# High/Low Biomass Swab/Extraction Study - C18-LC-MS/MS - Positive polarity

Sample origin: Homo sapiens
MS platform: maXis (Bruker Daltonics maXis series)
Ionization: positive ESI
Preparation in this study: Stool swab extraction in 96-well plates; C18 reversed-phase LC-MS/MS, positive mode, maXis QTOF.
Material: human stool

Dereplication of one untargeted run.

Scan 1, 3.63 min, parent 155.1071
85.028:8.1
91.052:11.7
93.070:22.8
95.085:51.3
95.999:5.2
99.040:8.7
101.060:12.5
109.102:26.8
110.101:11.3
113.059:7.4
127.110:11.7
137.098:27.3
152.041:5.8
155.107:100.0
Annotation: Likely formula C9H14O2 ([M+H]+, ion C9H15O2+). Likely class: Lactones. (p = 0.91).
Peak formulas, by exact mass: m/z 85.028 C4H5O2+ (C5H10 lost) | m/z 93.070 C7H9+ (C2H6O2 lost) | m/z 95.085 C7H11+ (C2H4O2 lost) | m/z 101.060 C5H9O2+ (C4H6 lost) | m/z 109.102 C8H13+ (CH2O2 lost) | m/z 113.059 C6H9O2+ (C3H6 lost) | m/z 137.098 C9H13O+ (H2O lost) | m/z 155.107 C9H15O2+ precursor

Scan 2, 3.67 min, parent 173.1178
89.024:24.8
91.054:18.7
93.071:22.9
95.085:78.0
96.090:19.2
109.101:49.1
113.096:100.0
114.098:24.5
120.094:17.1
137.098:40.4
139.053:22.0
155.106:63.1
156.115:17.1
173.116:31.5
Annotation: Ion formula C9H17O3+; adduct and structure open. (p = 0.95).
Peak formulas, by exact mass: m/z 89.024 C3H5O3+ (C6H12 lost) | m/z 91.054 C7H7+ (C2H10O3 lost) | m/z 93.071 C7H9+ (C2H8O3 lost) | m/z 95.085 C7H11+ (C2H6O3 lost) | m/z 109.101 C8H13+ (CH2O2 + H2O lost) | m/z 113.096 C7H13O+ (C2H4O2 lost) | m/z 137.098 C9H13O+ (2 H2O lost) | m/z 155.106 C9H15O2+ (H2O lost) | m/z 173.116 C9H17O3+ precursor

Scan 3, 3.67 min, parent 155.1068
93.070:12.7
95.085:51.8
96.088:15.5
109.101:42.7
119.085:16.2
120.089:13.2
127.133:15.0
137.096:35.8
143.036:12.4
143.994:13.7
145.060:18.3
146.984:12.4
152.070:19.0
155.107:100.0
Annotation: Ion formula C9H15O2+; adduct and structure open. (p = 0.99).
Peak formulas, by exact mass: m/z 93.070 C7H9+ (C2H6O2 lost) | m/z 95.085 C7H11+ (C2H4O2 lost) | m/z 109.101 C8H13+ (CH2O2 lost) | m/z 119.085 C9H11+ (2 H2O lost) | m/z 137.096 C9H13O+ (H2O lost) | m/z 155.107 C9H15O2+ precursor
Ranked candidates for C9H14O2 [M+H]+: Godecke, O=C1CC2(CCCCC2)CO1 (0.12) | Octahydrocoumarin, trans-(-)-, O=C1CCC2CCCCC2O1 (0.11) | 8-methyl-2-oxaspiro[4.4]nonan-3-one, CC1CCC2(COC(=O)C2)C1 (0.08) | 8-oxaspiro[4.5]decan-9-one, O=C1CC2(CCCC2)CCO1 (0.03) | none of these (0.66)
